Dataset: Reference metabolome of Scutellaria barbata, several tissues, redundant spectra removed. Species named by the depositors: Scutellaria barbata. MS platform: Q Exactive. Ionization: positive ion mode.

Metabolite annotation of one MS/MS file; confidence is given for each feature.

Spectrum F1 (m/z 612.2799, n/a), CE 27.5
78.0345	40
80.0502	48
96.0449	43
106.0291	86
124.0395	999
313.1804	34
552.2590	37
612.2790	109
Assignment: Fragment formulas: 124.0395 C6H6NO2+, 106.0291 C6H4NO+, 96.0449 C5H6NO+, 80.0502 C5H6N+. Likely formula C33H41NO10 ([M+H]+, ion C33H42NO10+). Likely class: Prenol lipids.

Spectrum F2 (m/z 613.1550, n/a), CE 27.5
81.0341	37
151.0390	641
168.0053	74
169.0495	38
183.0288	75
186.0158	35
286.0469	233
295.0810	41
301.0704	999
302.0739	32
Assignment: Main product ions: 301.0704 C16H13O6+, 295.0810 C14H15O7+, 183.0288 C8H7O5+, 151.0390 C8H7O3+. Composition C30H29O14+; not identified further.

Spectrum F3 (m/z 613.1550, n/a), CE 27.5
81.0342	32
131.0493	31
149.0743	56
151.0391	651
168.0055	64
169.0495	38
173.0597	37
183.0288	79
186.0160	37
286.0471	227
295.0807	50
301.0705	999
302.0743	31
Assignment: Main product ions: 301.0705 C16H13O6+, 183.0288 C8H7O5+, 151.0391 C8H7O3+. Composition C30H29O14+; not identified further.

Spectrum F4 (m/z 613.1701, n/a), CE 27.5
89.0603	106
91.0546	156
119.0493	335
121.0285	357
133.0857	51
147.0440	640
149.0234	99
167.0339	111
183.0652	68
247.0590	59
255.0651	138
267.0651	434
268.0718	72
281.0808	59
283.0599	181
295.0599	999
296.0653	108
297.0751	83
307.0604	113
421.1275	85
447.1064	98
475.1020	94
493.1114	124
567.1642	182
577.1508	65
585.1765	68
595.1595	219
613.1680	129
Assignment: Fragments: 295.0599 C17H11O5+, 147.0440 C9H7O2+. Likely formula C34H28O11 ([M+H]+, ion C34H29O11+).

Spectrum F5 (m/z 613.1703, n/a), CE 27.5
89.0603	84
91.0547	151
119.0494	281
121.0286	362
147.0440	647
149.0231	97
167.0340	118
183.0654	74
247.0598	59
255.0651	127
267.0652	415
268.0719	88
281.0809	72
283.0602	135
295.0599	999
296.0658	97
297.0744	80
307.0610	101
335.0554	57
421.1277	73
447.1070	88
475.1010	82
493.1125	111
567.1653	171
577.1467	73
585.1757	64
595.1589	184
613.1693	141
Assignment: Assigned ions: 295.0599 C17H11O5+, 267.0652 C16H11O4+, 147.0440 C9H7O2+, 121.0286 C7H5O2+. Likely formula C34H28O11 ([M+H]+, ion C34H29O11+).

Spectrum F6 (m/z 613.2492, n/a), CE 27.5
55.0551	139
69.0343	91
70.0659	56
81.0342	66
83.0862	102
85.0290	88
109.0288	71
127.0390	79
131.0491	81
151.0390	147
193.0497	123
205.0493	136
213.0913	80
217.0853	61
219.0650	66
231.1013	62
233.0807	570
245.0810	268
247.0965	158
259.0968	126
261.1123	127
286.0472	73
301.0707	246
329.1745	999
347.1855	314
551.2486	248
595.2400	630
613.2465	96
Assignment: Fragment formulas: 595.2400 C29H39O13+, 347.1855 C20H27O5+, 329.1745 C20H25O4+, 233.0807 C13H13O4+. Likely formula C29H40O14 ([M+H]+, ion C29H41O14+).

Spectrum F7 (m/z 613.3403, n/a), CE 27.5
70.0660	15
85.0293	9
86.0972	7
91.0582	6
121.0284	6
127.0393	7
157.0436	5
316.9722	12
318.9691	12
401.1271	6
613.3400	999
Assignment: Unknown.

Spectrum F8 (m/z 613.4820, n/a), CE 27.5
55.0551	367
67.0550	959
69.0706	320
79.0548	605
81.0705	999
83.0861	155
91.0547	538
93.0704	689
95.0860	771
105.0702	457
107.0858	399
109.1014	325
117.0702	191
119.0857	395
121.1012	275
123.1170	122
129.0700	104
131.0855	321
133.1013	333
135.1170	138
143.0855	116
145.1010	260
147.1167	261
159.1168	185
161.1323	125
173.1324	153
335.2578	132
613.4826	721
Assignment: Fragment formulas: 95.0860 C7H11+, 81.0705 C6H9+, 67.0550 C5H7+. Likely formula C39H64O5 ([M+H]+, ion C39H65O5+). Likely class: Glycerolipids.
